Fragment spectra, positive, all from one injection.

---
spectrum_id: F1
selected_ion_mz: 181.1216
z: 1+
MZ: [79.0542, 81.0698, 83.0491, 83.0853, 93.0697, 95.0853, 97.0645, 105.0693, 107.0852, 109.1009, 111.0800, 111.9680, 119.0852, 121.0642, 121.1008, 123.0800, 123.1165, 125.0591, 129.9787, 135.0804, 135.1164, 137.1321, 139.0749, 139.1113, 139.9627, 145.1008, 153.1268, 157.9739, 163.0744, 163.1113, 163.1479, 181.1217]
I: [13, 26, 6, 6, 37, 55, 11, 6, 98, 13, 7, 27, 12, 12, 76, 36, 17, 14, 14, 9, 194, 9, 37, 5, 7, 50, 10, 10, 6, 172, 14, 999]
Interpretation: [M+H]+, C11H16O2, C12(C)CCCC(C)(C)C1=CC(=O)O2, Dihydroactinidiolide [level 2]. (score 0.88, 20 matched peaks). RT 214 s.

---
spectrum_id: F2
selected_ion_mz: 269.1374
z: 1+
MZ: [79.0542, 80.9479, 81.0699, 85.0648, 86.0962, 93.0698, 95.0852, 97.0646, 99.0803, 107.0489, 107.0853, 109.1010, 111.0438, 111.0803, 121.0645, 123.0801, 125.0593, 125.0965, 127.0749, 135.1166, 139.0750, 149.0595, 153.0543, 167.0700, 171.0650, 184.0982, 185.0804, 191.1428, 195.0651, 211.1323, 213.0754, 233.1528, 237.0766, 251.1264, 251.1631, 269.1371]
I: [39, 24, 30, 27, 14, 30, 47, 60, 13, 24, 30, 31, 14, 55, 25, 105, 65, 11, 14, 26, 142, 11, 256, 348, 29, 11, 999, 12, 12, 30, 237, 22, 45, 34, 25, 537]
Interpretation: Composition C14H21O5+; not identified further. Confidence 0.96. RT 215 s.

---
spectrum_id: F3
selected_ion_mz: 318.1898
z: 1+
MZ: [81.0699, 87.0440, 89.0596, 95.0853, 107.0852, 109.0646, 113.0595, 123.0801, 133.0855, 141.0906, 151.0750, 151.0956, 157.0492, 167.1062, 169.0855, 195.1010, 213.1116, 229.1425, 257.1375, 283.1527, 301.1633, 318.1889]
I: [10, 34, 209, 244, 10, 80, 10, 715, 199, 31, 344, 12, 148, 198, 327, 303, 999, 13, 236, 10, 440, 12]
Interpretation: Fragment formulas: 213.1116 C11H17O4+, 123.0801 C8H11O+. Ion C15H28NO6+, likely [M+NH4]+ of C15H24O6; structure open. Confidence 0.86. RT 217 s.

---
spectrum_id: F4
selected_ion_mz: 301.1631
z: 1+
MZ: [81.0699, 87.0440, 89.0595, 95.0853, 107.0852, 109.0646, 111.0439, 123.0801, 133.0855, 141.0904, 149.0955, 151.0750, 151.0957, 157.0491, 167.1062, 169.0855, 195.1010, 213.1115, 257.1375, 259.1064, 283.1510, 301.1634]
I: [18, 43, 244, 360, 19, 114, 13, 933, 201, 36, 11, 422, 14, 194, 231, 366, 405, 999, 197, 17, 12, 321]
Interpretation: Ion formula probably C15H25O6+. Another ion of the same compound would help confirm this. Confidence 0.66. RT 217 s.

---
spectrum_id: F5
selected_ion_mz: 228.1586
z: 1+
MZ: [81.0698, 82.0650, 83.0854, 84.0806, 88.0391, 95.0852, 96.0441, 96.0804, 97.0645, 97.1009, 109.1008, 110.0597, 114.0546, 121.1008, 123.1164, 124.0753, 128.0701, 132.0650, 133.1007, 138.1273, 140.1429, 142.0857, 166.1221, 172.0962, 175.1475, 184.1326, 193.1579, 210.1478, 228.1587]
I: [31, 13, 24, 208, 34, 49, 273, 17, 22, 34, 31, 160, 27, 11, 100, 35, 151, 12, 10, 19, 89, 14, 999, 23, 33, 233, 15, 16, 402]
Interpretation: Peaks explained: 184.1326 C10H18NO2+, 166.1221 C10H16NO+, 96.0441 C5H6NO+, 84.0806 C5H10N+. Composition C12H22NO3+; not identified further. Confidence 0.99. RT 219 s.

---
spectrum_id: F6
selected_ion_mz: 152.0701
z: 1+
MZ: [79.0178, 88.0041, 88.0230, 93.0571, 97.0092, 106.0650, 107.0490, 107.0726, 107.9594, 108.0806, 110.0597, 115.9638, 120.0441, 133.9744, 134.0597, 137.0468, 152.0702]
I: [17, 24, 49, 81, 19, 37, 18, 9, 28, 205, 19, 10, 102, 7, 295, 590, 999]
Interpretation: Composition C8H10NO2+; not identified further. Class: Benzene and substituted derivatives. Possibly formed in the source. Confidence 1.00. RT 221 s.

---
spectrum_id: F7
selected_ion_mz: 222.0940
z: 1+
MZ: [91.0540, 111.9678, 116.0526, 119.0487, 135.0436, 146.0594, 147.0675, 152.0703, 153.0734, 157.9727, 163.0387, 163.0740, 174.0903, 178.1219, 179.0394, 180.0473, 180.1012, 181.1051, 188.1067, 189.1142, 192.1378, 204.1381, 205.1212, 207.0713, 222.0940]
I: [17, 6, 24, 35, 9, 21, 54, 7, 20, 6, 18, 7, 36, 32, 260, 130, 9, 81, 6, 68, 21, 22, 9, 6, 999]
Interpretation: Ion C12H16NOS+, likely [M+H]+ of C12H15NOS; structure open. Confidence 0.95. RT 222 s.

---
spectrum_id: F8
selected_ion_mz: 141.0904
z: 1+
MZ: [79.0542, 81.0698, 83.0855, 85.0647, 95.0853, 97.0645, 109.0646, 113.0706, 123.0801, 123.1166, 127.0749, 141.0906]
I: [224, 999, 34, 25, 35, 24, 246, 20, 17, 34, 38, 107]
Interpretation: Composition C8H13O2+; not identified further. Confidence 1.00. RT 223 s.

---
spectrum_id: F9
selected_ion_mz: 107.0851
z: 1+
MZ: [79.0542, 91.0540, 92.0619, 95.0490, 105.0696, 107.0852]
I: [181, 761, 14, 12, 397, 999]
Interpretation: Peaks explained: 91.0540 C7H7+, 79.0542 C6H7+. Composition C8H11+; not identified further. Confidence 1.00. RT 224 s.

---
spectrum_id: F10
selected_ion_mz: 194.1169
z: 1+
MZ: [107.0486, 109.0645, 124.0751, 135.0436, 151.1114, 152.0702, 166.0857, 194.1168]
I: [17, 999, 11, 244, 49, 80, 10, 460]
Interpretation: Peaks explained: 152.0702 C8H10NO2+, 151.1114 C10H15O+, 135.0436 C8H7O2+, 109.0645 C7H9O+. Composition C11H16NO2+; not identified further. Confidence 0.99. RT 225 s.

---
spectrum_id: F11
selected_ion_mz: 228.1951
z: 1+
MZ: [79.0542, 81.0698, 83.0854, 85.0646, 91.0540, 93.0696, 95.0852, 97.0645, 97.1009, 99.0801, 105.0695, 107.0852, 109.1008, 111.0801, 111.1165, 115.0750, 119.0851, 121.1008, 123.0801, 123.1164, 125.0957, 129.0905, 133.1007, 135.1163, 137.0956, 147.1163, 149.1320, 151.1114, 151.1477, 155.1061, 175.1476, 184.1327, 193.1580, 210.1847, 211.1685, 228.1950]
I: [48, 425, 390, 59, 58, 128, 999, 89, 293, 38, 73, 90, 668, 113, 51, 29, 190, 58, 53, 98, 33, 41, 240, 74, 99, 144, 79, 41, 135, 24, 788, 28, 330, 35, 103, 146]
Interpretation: Main product ions: 193.1580 C13H21O+, 175.1476 C13H19+, 109.1008 C8H13+, 95.0852 C7H11+, 83.0854 C6H11+, 81.0698 C6H9+. Composition C13H26NO2+; not identified further. Class: Fatty Acyls. Confidence 1.00. RT 225 s.

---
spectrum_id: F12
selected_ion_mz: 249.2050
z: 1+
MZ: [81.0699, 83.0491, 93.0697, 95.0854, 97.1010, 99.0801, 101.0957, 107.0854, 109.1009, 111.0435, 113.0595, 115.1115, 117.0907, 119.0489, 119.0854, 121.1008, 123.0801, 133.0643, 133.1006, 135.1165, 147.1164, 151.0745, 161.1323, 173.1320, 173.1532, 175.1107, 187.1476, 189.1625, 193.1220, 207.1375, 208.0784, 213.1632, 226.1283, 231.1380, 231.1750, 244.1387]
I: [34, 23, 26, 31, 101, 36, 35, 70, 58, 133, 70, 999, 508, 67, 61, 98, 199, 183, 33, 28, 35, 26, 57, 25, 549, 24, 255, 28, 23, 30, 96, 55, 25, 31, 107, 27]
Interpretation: Fragments: 173.1532 C10H21O2+, 123.0801 C8H11O+, 121.1008 C9H13+, 117.0907 C6H13O2+, 115.1115 C7H15O+, 97.1010 C7H13+. Ion C13H29O4+, likely [M+H]+ of C13H28O4; structure open. Class: Organooxygen compounds. Confidence 0.95. RT 226 s.
Candidates for C13H28O4 [M+H]+, with the chance of each: 0.18 Tri(propylene glycol) butyl ether, CCCCOCC(C)OCC(C)OCC(C)O | 0.05 2-[2-(2-butoxypropoxy)propoxy]propan-1-ol, CCCCOC(C)COC(C)COC(C)CO | 0.04 3-[3-(3-butoxypropoxy)propoxy]propan-1-ol, CCCCOCCCOCCCOCCCO | 0.73 other

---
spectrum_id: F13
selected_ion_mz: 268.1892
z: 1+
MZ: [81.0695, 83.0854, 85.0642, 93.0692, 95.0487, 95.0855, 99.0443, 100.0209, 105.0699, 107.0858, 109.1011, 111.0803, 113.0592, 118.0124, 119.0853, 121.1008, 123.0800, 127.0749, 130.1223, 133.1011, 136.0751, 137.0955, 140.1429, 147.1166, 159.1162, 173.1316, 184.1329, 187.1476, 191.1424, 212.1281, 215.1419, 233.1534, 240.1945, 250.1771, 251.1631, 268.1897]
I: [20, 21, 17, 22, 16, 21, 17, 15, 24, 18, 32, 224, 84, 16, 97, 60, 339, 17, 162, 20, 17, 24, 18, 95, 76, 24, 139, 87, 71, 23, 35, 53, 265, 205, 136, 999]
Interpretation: Composition C15H26NO3+; not identified further. Confidence 0.99. RT 229 s.

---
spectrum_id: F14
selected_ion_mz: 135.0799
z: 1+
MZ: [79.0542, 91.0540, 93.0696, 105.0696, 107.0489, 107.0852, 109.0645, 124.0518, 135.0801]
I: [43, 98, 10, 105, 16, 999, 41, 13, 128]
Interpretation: Fragment formulas: 107.0852 C8H11+, 105.0696 C8H9+. Composition C9H11O+; not identified further. Class: Benzene and substituted derivatives. Confidence 1.00. RT 229 s.

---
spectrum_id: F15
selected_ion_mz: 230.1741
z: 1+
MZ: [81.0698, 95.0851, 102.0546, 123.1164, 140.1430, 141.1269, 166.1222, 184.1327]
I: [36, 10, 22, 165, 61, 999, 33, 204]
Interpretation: Ion C12H24NO3+, likely [M+H]+ of C12H23NO3; structure open. Confidence 0.88. RT 230 s.

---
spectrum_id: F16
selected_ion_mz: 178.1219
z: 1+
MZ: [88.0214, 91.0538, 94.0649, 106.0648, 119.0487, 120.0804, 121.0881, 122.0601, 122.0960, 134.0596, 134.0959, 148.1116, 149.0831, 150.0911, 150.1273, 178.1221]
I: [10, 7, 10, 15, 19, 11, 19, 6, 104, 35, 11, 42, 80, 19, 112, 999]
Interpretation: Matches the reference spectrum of 4-(Diethylamino)benzaldehyde. Formula C11H15NO, ion [M+H]+, structure CCN(CC)c1ccc(C=O)cc1. Compound class: Benzenoids > Benzene and substituted derivatives. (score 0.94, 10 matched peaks). RT 230 s.

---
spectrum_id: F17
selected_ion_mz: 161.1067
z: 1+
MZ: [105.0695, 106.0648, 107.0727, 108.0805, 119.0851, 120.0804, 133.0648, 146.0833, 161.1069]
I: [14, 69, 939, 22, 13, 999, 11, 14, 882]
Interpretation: Peaks explained: 120.0804 C8H10N+, 106.0648 C7H8N+. Composition C10H13N2+; not identified further. Class: Organonitrogen compounds. Confidence 1.00. RT 232 s.

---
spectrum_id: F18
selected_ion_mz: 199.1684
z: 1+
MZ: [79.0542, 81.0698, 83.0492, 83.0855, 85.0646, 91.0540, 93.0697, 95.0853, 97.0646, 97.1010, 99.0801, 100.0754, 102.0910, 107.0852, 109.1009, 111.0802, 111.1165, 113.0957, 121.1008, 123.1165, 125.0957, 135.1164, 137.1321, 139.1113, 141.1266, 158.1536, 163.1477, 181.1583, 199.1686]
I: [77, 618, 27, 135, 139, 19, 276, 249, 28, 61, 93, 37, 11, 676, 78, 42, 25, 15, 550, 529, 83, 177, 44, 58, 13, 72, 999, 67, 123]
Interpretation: Ion C12H23O2+, likely [M+H]+ of C12H22O2; structure open. Confidence 0.83. RT 232 s.

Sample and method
Sample origin: Homo sapiens
Acquired on: Q Exactive
Preparation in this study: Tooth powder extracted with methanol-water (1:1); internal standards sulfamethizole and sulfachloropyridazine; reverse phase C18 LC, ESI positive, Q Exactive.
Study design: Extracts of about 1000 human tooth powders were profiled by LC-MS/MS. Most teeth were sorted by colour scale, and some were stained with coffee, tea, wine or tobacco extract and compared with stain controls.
Clinical group: no disease reported
Method: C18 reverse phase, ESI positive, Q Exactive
Material: tooth powder
Extract: methanol-water (1:1)
Dataset: phase2 1000 teeth
